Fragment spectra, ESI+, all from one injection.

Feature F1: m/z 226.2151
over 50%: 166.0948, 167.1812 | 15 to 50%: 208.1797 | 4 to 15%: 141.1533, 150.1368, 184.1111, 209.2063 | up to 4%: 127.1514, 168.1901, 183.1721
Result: No annotation. It comes off at 5326 s.

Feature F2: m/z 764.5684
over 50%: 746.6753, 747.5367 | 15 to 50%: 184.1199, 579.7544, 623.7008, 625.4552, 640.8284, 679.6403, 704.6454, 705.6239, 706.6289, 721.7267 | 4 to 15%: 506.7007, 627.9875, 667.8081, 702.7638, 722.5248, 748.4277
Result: No confident match or formula. It comes off at 5248 s.

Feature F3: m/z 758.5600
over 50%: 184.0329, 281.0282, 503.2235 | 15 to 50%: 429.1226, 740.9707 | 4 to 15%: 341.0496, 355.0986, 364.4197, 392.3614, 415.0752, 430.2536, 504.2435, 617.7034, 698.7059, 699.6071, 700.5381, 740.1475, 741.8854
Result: Unassigned. It comes off at 5247 s.

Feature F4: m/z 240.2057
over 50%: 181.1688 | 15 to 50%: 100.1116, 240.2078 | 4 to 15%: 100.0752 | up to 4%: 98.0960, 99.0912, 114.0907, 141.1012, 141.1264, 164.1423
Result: Level 4: C13H25N3O | [M+H]+. It comes off at 5267 s.
Peak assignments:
- 100.0752 C5H10NO+
- 100.1116 C6H14N+
- 181.1688 C11H21N2+ (C2H5NO lost)
- 240.2078 C13H26N3O+ precursor

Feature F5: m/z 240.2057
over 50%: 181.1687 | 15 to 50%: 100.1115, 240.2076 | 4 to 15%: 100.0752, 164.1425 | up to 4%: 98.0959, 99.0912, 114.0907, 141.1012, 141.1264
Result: Best formula C13H25N3O as [M+H]+; not identified further. It comes off at 5333 s.
Peak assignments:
- 100.0752 C5H10NO+
- 100.1115 C6H14N+
- 164.1425 C11H18N+ (C2H8N2O lost)
- 181.1687 C11H21N2+ (C2H5NO lost)
- 240.2076 C13H26N3O+ precursor

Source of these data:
Sample origin: Homo sapiens
Acquired on: LTQ Orbitrap Velos
Treatment: icMERS-CoV infection
Material: primary human airway epithelial cells
Extract: MPLEx chloroform/methanol, lipid phase
Time: 48 h
Method: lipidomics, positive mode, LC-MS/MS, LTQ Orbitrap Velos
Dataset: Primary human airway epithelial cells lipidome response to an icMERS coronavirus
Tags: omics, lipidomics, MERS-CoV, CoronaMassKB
